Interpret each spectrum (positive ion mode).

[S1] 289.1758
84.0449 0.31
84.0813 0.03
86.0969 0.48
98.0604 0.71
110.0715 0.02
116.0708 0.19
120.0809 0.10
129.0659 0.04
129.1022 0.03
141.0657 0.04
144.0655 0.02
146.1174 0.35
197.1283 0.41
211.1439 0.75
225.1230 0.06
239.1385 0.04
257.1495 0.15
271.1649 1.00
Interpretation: Ion C13H25N2O5+, likely [M+H]+ of C13H24N2O5; structure open. Likely class: Carboxylic acids and derivatives. Eluted at 3.8 min.
Peaks:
- m/z 271.1649 C13H23N2O4+ (H2O lost)
- m/z 257.1495 C12H21N2O4+ (CH4O lost)
- m/z 239.1385 C12H19N2O3+ (CH6O2 lost)
- m/z 225.1230 C11H17N2O3+ (C2H8O2 lost)
- m/z 211.1439 C11H19N2O2+ (C2H6O3 lost)
- m/z 197.1283 C10H17N2O2+ (C3H8O3 lost)
- m/z 146.1174 C7H16NO2+
- m/z 129.0659 C5H9N2O2+
- m/z 116.0708 C5H10NO2+
- m/z 98.0604 C5H8NO+
- m/z 86.0969 C5H12N+
- m/z 84.0449 C4H6NO+
Structure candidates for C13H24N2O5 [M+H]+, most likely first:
- COC(=O)CCC(N)C(=O)NC(CC(C)C)C(=O)OC (in silico) (13%)
- not listed (87%)

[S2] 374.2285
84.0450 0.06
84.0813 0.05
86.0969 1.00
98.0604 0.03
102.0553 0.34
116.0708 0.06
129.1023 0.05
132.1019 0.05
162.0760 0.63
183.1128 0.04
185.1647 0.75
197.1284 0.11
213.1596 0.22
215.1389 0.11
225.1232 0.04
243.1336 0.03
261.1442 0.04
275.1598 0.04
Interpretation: Ion C17H32N3O6+, likely [M+H]+ of C17H31N3O6; structure open. Eluted at 3.6 min.
Peaks:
- m/z 275.1598 C12H23N2O5+ (C5H9NO lost)
- m/z 215.1389 C10H19N2O3+
- m/z 213.1596 C11H21N2O2+
- m/z 197.1284 C10H17N2O2+
- m/z 185.1647 C10H21N2O+
- m/z 162.0760 C6H12NO4+
- m/z 132.1019 C6H14NO2+
- m/z 116.0708 C5H10NO2+
- m/z 102.0553 C4H8NO2+
- m/z 86.0969 C5H12N+
- m/z 84.0813 C5H10N+
- m/z 84.0450 C4H6NO+

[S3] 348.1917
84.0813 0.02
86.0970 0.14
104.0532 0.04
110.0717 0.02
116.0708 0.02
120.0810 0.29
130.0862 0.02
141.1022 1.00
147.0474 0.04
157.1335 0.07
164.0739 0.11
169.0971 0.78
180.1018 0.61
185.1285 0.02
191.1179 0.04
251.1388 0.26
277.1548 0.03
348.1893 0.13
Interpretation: Ion C18H26N3O4+, likely [M+H]+ of C18H25N3O4; structure open. Eluted at 4.0 min.
Peaks:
- m/z 348.1893 C18H26N3O4+ (precursor)
- m/z 251.1388 C13H19N2O3+ (C5H7NO lost)
- m/z 180.1018 C10H14NO2+
- m/z 169.0971 C8H13N2O2+
- m/z 157.1335 C8H17N2O+
- m/z 141.1022 C7H13N2O+
- m/z 86.0970 C5H12N+
Structure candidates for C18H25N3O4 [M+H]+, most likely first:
- COC(=O)C(Cc1ccccc1)NC(=O)C(C)NC(=O)C1CCCN1 (in silico) (19%)
- not listed (81%)

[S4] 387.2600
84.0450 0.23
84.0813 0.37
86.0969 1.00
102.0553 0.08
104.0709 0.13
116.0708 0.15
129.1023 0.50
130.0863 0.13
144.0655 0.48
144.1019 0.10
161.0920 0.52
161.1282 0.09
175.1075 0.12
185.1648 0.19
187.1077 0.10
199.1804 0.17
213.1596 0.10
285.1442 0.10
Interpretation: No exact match. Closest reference: isoleucylisoleucyllysine, CCC(C)C(N)C(=O)NC(C(=O)NC(CCCCN)C(=O)O)C(C)CC ([M+H]+ 373.2809), shifted by +13.9793 (+O -H2). Ion C18H35N4O5+, neutral C18H34N4O5. Treat the relationship as a lead only. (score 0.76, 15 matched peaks). Eluted at 3.0 min.
Peaks:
- m/z 213.1596 C11H21N2O2+
- m/z 199.1804 C11H23N2O+
- m/z 161.0920 C6H13N2O3+
- m/z 144.0655 C6H10NO3+
- m/z 130.0863 C6H12NO2+
- m/z 116.0708 C5H10NO2+
- m/z 102.0553 C4H8NO2+
- m/z 86.0969 C5H12N+
- m/z 84.0813 C5H10N+
- m/z 84.0450 C4H6NO+

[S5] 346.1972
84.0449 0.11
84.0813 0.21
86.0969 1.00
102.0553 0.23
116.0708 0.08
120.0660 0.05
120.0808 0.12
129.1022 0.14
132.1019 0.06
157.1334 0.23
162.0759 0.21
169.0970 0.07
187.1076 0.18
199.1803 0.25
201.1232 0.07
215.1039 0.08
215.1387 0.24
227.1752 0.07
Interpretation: Ion C15H28N3O6+, likely [M+H]+ of C15H27N3O6; structure open. Eluted at 3.2 min.
Peaks:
- m/z 227.1752 C12H23N2O2+
- m/z 215.1387 C10H19N2O3+
- m/z 201.1232 C9H17N2O3+
- m/z 199.1803 C11H23N2O+
- m/z 187.1076 C8H15N2O3+
- m/z 169.0970 C8H13N2O2+
- m/z 162.0759 C6H12NO4+
- m/z 157.1334 C8H17N2O+
- m/z 132.1019 C6H14NO2+
- m/z 116.0708 C5H10NO2+
- m/z 102.0553 C4H8NO2+
- m/z 86.0969 C5H12N+
- m/z 84.0813 C5H10N+
- m/z 84.0449 C4H6NO+

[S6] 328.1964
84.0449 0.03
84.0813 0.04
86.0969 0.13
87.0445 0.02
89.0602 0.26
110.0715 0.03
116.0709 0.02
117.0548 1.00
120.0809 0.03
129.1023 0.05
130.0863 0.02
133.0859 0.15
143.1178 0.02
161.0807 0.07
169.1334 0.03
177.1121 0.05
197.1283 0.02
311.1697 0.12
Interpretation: Composition C13H30NO8+; not identified further. Eluted at 3.7 min.
Peaks:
- m/z 311.1697 C13H27O8+ (NH3 lost)
- m/z 177.1121 C8H17O4+
- m/z 161.0807 C7H13O4+
- m/z 133.0859 C6H13O3+
- m/z 117.0548 C5H9O3+
- m/z 89.0602 C4H9O2+

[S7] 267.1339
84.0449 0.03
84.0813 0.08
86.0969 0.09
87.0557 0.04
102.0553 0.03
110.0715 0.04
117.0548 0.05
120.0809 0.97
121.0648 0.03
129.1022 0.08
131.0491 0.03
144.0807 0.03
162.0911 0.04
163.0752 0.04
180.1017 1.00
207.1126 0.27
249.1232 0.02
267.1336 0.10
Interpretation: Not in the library, but it fragments like 3-hydroxypentanoyl phenylalanine (CCC(O)CC(=O)NC(Cc1ccccc1)C(=O)O) offset by +0.9952 = +N -CH. That gives C13H18N2O4 ([M+H]+). The scaffold is a hypothesis. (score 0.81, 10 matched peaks). Eluted at 3.0 min.
Peaks:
- m/z 267.1336 C13H19N2O4+ (precursor)
- m/z 207.1126 C11H15N2O2+ (C2H4O2 lost)
- m/z 180.1017 C10H14NO2+ (C3H5NO2 lost)
- m/z 163.0752 C10H11O2+
- m/z 131.0491 C9H7O+
- m/z 121.0648 C8H9O+
- m/z 102.0553 C4H8NO2+

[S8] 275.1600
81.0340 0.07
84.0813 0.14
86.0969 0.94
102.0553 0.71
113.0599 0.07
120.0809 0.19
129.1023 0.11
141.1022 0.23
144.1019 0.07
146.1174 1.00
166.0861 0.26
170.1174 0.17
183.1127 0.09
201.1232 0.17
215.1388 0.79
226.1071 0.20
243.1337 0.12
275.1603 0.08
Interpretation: Ion C12H23N2O5+, likely [M+H]+ of C12H22N2O5; structure open. Likely class: Carboxylic acids and derivatives. Eluted at 3.5 min.
Peaks:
- m/z 275.1603 C12H23N2O5+ (precursor)
- m/z 243.1337 C11H19N2O4+ (CH4O lost)
- m/z 226.1071 C11H16NO4+ (CH7NO lost)
- m/z 215.1388 C10H19N2O3+ (C2H4O2 lost)
- m/z 201.1232 C9H17N2O3+ (C3H6O2 lost)
- m/z 183.1127 C9H15N2O2+ (C3H8O3 lost)
- m/z 170.1174 C9H16NO2+
- m/z 166.0861 C9H12NO2+
- m/z 146.1174 C7H16NO2+
- m/z 144.1019 C7H14NO2+
- m/z 141.1022 C7H13N2O+
- m/z 113.0599 C6H9O2+
- m/z 102.0553 C4H8NO2+
- m/z 86.0969 C5H12N+
- m/z 84.0813 C5H10N+
- m/z 81.0340 C5H5O+

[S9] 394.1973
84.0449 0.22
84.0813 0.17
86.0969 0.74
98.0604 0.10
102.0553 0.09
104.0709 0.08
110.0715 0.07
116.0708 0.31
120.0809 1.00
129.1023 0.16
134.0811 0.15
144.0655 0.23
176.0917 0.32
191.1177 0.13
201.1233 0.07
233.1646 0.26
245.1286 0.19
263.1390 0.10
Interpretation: Ion C19H28N3O6+, likely [M+H]+ of C19H27N3O6; structure open. Eluted at 4.0 min.
Peaks:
- m/z 263.1390 C14H19N2O3+
- m/z 245.1286 C14H17N2O2+
- m/z 233.1646 C14H21N2O+
- m/z 201.1233 C9H17N2O3+
- m/z 191.1177 C11H15N2O+
- m/z 176.0917 C7H14NO4+
- m/z 144.0655 C6H10NO3+
- m/z 134.0811 C5H12NO3+
- m/z 116.0708 C5H10NO2+
- m/z 110.0715 C5H8N3+
- m/z 104.0709 C4H10NO2+
- m/z 102.0553 C4H8NO2+
- m/z 98.0604 C5H8NO+
- m/z 86.0969 C5H12N+
- m/z 84.0813 C5H10N+
- m/z 84.0449 C4H6NO+

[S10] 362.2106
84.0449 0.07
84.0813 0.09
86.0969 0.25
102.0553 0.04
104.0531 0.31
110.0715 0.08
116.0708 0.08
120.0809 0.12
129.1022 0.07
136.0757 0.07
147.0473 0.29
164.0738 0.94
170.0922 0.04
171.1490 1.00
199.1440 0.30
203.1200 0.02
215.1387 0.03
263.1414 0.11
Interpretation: Ion C16H32N3O4S+, likely [M+H]+ of C16H31N3O4S; structure open. Eluted at 3.9 min.
Peaks:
- m/z 199.1440 C10H19N2O2+
- m/z 171.1490 C9H19N2O+
- m/z 170.0922 C7H12N3O2+
- m/z 164.0738 C6H14NO2S+
- m/z 147.0473 C6H11O2S+
- m/z 136.0757 C8H10NO+
- m/z 116.0708 C5H10NO2+
- m/z 110.0715 C5H8N3+
- m/z 104.0531 C4H10NS+
- m/z 86.0969 C5H12N+
- m/z 84.0813 C5H10N+
- m/z 84.0449 C4H6NO+

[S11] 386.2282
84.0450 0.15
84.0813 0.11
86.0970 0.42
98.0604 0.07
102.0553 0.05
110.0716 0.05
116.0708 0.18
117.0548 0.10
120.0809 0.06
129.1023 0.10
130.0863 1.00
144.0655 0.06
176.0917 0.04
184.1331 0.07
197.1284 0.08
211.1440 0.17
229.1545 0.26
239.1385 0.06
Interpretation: Ion C18H32N3O6+, likely [M+H]+ of C18H31N3O6; structure open. Eluted at 4.1 min.
Peaks:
- m/z 239.1385 C12H19N2O3+
- m/z 229.1545 C11H21N2O3+
- m/z 211.1440 C11H19N2O2+
- m/z 197.1284 C10H17N2O2+
- m/z 184.1331 C10H18NO2+
- m/z 176.0917 C7H14NO4+
- m/z 144.0655 C6H10NO3+
- m/z 130.0863 C6H12NO2+
- m/z 117.0548 C5H9O3+
- m/z 116.0708 C5H10NO2+
- m/z 110.0716 C5H8N3+
- m/z 102.0553 C4H8NO2+
- m/z 98.0604 C5H8NO+
- m/z 86.0970 C5H12N+
- m/z 84.0813 C5H10N+
- m/z 84.0450 C4H6NO+

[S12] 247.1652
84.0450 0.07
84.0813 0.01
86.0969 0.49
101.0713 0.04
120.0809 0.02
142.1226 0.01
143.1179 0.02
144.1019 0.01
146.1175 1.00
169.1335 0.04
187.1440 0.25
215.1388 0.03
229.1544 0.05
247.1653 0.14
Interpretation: Ion C11H23N2O4+, likely [M+H]+ of C11H22N2O4; structure open. Likely class: Carboxylic acids and derivatives. Eluted at 3.1 min.
Peaks:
- m/z 247.1653 C11H23N2O4+ (precursor)
- m/z 229.1544 C11H21N2O3+ (H2O lost)
- m/z 187.1440 C9H19N2O2+ (C2H4O2 lost)
- m/z 169.1335 C9H17N2O+ (C2H6O3 lost)
- m/z 146.1175 C7H16NO2+
- m/z 86.0969 C5H12N+
- m/z 84.0450 C4H6NO+
Structure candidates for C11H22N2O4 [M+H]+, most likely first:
- CCC(C)C(NC(=O)C(N)C(C)O)C(=O)OC (in silico) (7%)
- COC(=O)C(CC(C)C)NC(=O)C(N)C(C)O (in silico) (6%)
- not listed (87%)

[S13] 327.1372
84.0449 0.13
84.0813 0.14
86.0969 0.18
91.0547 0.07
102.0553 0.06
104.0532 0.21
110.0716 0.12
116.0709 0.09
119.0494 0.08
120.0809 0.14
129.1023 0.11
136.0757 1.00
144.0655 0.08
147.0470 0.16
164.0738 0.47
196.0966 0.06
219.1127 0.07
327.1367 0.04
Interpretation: Ion C15H23N2O4S+, likely [M+H]+ of C15H22N2O4S; structure open. Likely class: Carboxylic acids and derivatives. Eluted at 3.4 min.
Peaks:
- m/z 327.1367 C15H23N2O4S+ (precursor)
- m/z 219.1127 C12H15N2O2+
- m/z 196.0966 C10H14NO3+
- m/z 164.0738 C6H14NO2S+
- m/z 147.0470 C6H11O2S+
- m/z 144.0655 C6H10NO3+
- m/z 136.0757 C8H10NO+
- m/z 119.0494 C8H7O+
- m/z 116.0709 C5H10NO2+
- m/z 104.0532 C4H10NS+
- m/z 102.0553 C4H8NO2+
- m/z 91.0547 C7H7+
- m/z 86.0969 C5H12N+
- m/z 84.0813 C5H10N+
- m/z 84.0449 C4H6NO+
Structure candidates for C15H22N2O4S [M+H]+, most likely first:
- COC(=O)C(CCSC)NC(=O)C(N)Cc1ccc(O)cc1 (in silico) (22%)
- not listed (78%)

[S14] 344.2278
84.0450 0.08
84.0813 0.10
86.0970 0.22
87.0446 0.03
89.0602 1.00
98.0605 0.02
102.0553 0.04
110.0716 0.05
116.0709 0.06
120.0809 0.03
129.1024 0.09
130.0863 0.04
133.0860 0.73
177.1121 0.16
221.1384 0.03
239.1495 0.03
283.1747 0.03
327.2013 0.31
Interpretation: Composition C14H34NO8+; not identified further. Eluted at 3.2 min.
Peaks:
- m/z 327.2013 C14H31O8+ (NH3 lost)
- m/z 177.1121 C8H17O4+
- m/z 133.0860 C6H13O3+
- m/z 89.0602 C4H9O2+

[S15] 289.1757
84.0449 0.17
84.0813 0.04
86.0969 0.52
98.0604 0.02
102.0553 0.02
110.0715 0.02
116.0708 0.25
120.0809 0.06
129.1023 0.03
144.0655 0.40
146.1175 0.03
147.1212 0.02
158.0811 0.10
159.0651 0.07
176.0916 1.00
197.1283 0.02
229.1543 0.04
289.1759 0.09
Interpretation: Ion C13H25N2O5+, likely [M+H]+ of C13H24N2O5; structure open. Eluted at 3.3 min.
Peaks:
- m/z 289.1759 C13H25N2O5+ (precursor)
- m/z 229.1543 C11H21N2O3+ (C2H4O2 lost)
- m/z 176.0916 C7H14NO4+
- m/z 159.0651 C7H11O4+
- m/z 158.0811 C7H12NO3+
- m/z 144.0655 C6H10NO3+
- m/z 116.0708 C5H10NO2+
- m/z 86.0969 C5H12N+
- m/z 84.0449 C4H6NO+

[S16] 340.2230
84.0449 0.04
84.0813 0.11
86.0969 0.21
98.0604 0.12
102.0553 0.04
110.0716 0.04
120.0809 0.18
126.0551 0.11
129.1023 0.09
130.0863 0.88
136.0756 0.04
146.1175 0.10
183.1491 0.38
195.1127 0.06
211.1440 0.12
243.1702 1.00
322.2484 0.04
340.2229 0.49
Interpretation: Ion C17H30N3O4+, likely [M+H]+ of C17H29N3O4; structure open. Eluted at 3.8 min.
Peaks:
- m/z 340.2229 C17H30N3O4+ (precursor)
- m/z 243.1702 C12H23N2O3+ (C5H7NO lost)
- m/z 211.1440 C11H19N2O2+
- m/z 195.1127 C10H15N2O2+
- m/z 183.1491 C10H19N2O+
- m/z 146.1175 C7H16NO2+
- m/z 130.0863 C6H12NO2+
- m/z 126.0551 C6H8NO2+
- m/z 102.0553 C4H8NO2+
- m/z 98.0604 C5H8NO+
- m/z 86.0969 C5H12N+
- m/z 84.0813 C5H10N+
- m/z 84.0449 C4H6NO+
Structure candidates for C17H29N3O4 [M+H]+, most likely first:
- CCC(C)C(NC(=O)C1CCCN1C(=O)C1CCCN1)C(=O)OC (in silico) (12%)
- not listed (88%)

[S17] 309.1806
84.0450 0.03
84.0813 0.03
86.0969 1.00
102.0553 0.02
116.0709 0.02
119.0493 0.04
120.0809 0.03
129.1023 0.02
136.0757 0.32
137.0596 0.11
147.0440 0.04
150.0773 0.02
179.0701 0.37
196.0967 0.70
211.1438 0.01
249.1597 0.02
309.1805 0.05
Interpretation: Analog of Ile-Tyr (CCC(C)C(N)C(=O)NC(Cc1ccc(O)cc1)C(=O)O); mass difference +14.0157, +CH2. Likely C16H24N2O4, observed as [M+H]+. Likely change: one more CH2 (methylated form or homolog). The link is tentative. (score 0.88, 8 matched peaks). Eluted at 3.6 min.
Peaks:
- m/z 309.1805 C16H25N2O4+ (precursor)
- m/z 249.1597 C14H21N2O2+ (C2H4O2 lost)
- m/z 196.0967 C10H14NO3+
- m/z 179.0701 C10H11O3+
- m/z 147.0440 C9H7O2+
- m/z 137.0596 C8H9O2+
- m/z 136.0757 C8H10NO+
- m/z 119.0493 C8H7O+
- m/z 86.0969 C5H12N+
- m/z 84.0813 C5H10N+

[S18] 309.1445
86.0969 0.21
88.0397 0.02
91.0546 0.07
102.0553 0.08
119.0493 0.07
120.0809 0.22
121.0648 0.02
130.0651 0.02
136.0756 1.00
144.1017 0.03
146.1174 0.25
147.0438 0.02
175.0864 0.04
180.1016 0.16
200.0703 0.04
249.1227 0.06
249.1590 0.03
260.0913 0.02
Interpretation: Ion C15H21N2O5+, likely [M+H]+ of C15H20N2O5; structure open. Eluted at 3.9 min.
Peaks:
- m/z 249.1227 C13H17N2O3+ (C2H4O2 lost)
- m/z 180.1016 C10H14NO2+
- m/z 146.1174 C7H16NO2+
- m/z 136.0756 C8H10NO+
- m/z 119.0493 C8H7O+
- m/z 102.0553 C4H8NO2+
- m/z 91.0546 C7H7+
- m/z 86.0969 C5H12N+
Structure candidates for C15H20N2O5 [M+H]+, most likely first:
- COC(=O)CC(N)C(=O)NC(Cc1ccccc1)C(=O)OC (10%)
- not listed (90%)

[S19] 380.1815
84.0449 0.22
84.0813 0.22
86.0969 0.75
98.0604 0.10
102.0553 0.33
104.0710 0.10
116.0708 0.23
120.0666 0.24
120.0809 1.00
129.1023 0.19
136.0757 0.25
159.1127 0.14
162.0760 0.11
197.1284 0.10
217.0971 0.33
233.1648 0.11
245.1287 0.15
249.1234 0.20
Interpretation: Ion C18H26N3O6+, likely [M+H]+ of C18H25N3O6; structure open. Eluted at 3.6 min.
Peaks:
- m/z 249.1234 C13H17N2O3+
- m/z 245.1287 C14H17N2O2+
- m/z 233.1648 C14H21N2O+
- m/z 217.0971 C12H13N2O2+
- m/z 197.1284 C10H17N2O2+
- m/z 162.0760 C6H12NO4+
- m/z 159.1127 C7H15N2O2+
- m/z 136.0757 C8H10NO+
- m/z 116.0708 C5H10NO2+
- m/z 104.0710 C4H10NO2+
- m/z 102.0553 C4H8NO2+
- m/z 98.0604 C5H8NO+
- m/z 86.0969 C5H12N+
- m/z 84.0813 C5H10N+
- m/z 84.0449 C4H6NO+

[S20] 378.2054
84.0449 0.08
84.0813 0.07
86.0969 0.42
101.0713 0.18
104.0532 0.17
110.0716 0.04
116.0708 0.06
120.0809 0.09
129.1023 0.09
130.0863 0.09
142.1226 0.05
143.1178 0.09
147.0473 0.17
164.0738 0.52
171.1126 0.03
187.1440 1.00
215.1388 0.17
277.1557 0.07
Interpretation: Ion C16H32N3O5S+, likely [M+H]+ of C16H31N3O5S; structure open. Eluted at 4.1 min.
Peaks:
- m/z 277.1557 C15H21N2O3+
- m/z 215.1388 C10H19N2O3+
- m/z 187.1440 C9H19N2O2+
- m/z 164.0738 C6H14NO2S+
- m/z 147.0473 C6H11O2S+
- m/z 143.1178 C7H15N2O+
- m/z 142.1226 C8H16NO+
- m/z 130.0863 C6H12NO2+
- m/z 116.0708 C5H10NO2+
- m/z 104.0532 C4H10NS+
- m/z 101.0713 C4H9N2O+
- m/z 86.0969 C5H12N+
- m/z 84.0813 C5H10N+
- m/z 84.0449 C4H6NO+

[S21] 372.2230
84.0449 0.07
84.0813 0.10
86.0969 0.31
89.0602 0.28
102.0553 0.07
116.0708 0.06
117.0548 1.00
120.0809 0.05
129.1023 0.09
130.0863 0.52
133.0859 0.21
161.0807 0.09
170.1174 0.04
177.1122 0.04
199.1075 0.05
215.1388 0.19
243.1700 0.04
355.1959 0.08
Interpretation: Composition C15H34NO9+; not identified further. Eluted at 4.0 min.
Peaks:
- m/z 355.1959 C15H31O9+ (NH3 lost)
- m/z 177.1122 C8H17O4+
- m/z 170.1174 C9H16NO2+
- m/z 161.0807 C7H13O4+
- m/z 133.0859 C6H13O3+
- m/z 117.0548 C5H9O3+
- m/z 89.0602 C4H9O2+

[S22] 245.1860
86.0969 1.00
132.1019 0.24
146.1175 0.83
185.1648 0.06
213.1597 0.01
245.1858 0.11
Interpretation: Ion C12H25N2O3+, likely [M+H]+ of C12H24N2O3; structure open. Eluted at 3.5 min.
Peaks:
- m/z 245.1858 C12H25N2O3+ (precursor)
- m/z 185.1648 C10H21N2O+ (C2H4O2 lost)
- m/z 146.1175 C7H16NO2+ (C5H9NO lost)
- m/z 132.1019 C6H14NO2+
- m/z 86.0969 C5H12N+
Structure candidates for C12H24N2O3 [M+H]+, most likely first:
- COC(=O)C(CC(C)C)NC(=O)C(N)C(C)C (12%)
- not listed (88%)

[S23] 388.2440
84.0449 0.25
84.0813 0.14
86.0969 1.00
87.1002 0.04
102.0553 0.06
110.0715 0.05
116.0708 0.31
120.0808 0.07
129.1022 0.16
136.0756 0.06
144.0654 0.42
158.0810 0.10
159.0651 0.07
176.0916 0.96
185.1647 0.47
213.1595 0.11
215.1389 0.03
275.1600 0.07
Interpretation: Ion C18H34N3O6+, likely [M+H]+ of C18H33N3O6; structure open. Eluted at 3.7 min.
Peaks:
- m/z 275.1600 C12H23N2O5+
- m/z 213.1595 C11H21N2O2+
- m/z 185.1647 C10H21N2O+
- m/z 176.0916 C7H14NO4+
- m/z 159.0651 C7H11O4+
- m/z 158.0810 C7H12NO3+
- m/z 144.0654 C6H10NO3+
- m/z 136.0756 C8H10NO+
- m/z 116.0708 C5H10NO2+
- m/z 110.0715 C5H8N3+
- m/z 102.0553 C4H8NO2+
- m/z 86.0969 C5H12N+
- m/z 84.0813 C5H10N+
- m/z 84.0449 C4H6NO+

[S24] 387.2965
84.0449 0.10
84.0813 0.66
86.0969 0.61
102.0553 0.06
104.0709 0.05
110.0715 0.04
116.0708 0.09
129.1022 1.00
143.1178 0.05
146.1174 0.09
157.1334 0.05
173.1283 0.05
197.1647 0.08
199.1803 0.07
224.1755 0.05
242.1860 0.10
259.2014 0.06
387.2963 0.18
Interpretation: Ion C19H39N4O4+, likely [M+H]+ of C19H38N4O4; structure open. Eluted at 3.4 min.
Peaks:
- m/z 387.2963 C19H39N4O4+ (precursor)
- m/z 259.2014 C13H27N2O3+
- m/z 242.1860 C12H24N3O2+
- m/z 224.1755 C12H22N3O+
- m/z 199.1803 C11H23N2O+
- m/z 197.1647 C11H21N2O+
- m/z 173.1283 C8H17N2O2+
- m/z 157.1334 C8H17N2O+
- m/z 146.1174 C7H16NO2+
- m/z 143.1178 C7H15N2O+
- m/z 116.0708 C5H10NO2+
- m/z 110.0715 C5H8N3+
- m/z 104.0709 C4H10NO2+
- m/z 102.0553 C4H8NO2+
- m/z 86.0969 C5H12N+
- m/z 84.0813 C5H10N+
- m/z 84.0449 C4H6NO+

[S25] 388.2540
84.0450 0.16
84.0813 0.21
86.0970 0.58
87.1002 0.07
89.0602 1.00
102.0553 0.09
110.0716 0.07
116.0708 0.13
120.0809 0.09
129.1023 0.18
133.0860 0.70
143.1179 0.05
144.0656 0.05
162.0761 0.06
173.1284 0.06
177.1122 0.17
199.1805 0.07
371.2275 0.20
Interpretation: Composition C16H38NO9+; not identified further. Likely class: Organooxygen compounds. Eluted at 3.5 min.
Peaks:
- m/z 371.2275 C16H35O9+ (NH3 lost)
- m/z 177.1122 C8H17O4+
- m/z 162.0761 C6H12NO4+
- m/z 133.0860 C6H13O3+
- m/z 89.0602 C4H9O2+

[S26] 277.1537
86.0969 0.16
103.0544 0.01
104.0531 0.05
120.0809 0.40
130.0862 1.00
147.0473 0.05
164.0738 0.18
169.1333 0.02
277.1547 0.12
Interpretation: Ion C15H21N2O3+, likely [M+H]+ of C15H20N2O3; structure open. Eluted at 3.8 min.
Peaks:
- m/z 277.1547 C15H21N2O3+ (precursor)
- m/z 130.0862 C6H12NO2+
- m/z 86.0969 C5H12N+
Structure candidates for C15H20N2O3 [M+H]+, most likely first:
- COC(=O)C1CCCN1C(=O)C(N)Cc1ccccc1 (in silico) (14%)
- not listed (86%)

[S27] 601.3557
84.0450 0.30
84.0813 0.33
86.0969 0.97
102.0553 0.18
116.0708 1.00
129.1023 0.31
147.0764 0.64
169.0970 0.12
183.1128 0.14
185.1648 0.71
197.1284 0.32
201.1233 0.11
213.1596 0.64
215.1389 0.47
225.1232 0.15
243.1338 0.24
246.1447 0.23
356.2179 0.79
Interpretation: Ion C27H49N6O9+, likely [M+H]+ of C27H48N6O9; structure open. Eluted at 3.8 min.
Peaks:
- m/z 356.2179 C17H30N3O5+
- m/z 246.1447 C10H20N3O4+
- m/z 243.1338 C11H19N2O4+
- m/z 225.1232 C11H17N2O3+
- m/z 215.1389 C10H19N2O3+
- m/z 213.1596 C11H21N2O2+
- m/z 201.1233 C9H17N2O3+
- m/z 197.1284 C10H17N2O2+
- m/z 185.1648 C10H21N2O+
- m/z 183.1128 C9H15N2O2+
- m/z 169.0970 C8H13N2O2+
- m/z 147.0764 C5H11N2O3+
- m/z 116.0708 C5H10NO2+
- m/z 102.0553 C4H8NO2+
- m/z 86.0969 C5H12N+
- m/z 84.0813 C5H10N+
- m/z 84.0450 C4H6NO+

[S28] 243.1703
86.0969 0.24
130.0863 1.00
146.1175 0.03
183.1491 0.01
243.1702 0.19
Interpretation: Ion C12H23N2O3+, likely [M+H]+ of C12H22N2O3; structure open. Eluted at 3.3 min.
Peaks:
- m/z 243.1702 C12H23N2O3+ (precursor)
- m/z 130.0863 C6H12NO2+
- m/z 86.0969 C5H12N+

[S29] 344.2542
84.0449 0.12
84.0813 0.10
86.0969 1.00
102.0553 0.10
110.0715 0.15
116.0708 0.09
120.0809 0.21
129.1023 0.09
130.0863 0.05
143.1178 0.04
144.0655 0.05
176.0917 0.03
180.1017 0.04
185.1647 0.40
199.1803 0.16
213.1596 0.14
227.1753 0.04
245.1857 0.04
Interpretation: Ion C17H34N3O4+, likely [M+H]+ of C17H33N3O4; structure open. Likely class: Polypeptides. Eluted at 3.9 min.
Peaks:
- m/z 227.1753 C12H23N2O2+
- m/z 213.1596 C11H21N2O2+
- m/z 199.1803 C11H23N2O+
- m/z 185.1647 C10H21N2O+
- m/z 144.0655 C6H10NO3+
- m/z 130.0863 C6H12NO2+
- m/z 116.0708 C5H10NO2+
- m/z 110.0715 C5H8N3+
- m/z 102.0553 C4H8NO2+
- m/z 86.0969 C5H12N+
- m/z 84.0813 C5H10N+
- m/z 84.0449 C4H6NO+

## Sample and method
Source given for the study: Lingulodinium
Mass spectrometer: Q Exactive
Sample metadata: setting: coastal pier, red tide bloom; material: seawater dissolved organic matter (PPL extracted); method: positive mode
Project: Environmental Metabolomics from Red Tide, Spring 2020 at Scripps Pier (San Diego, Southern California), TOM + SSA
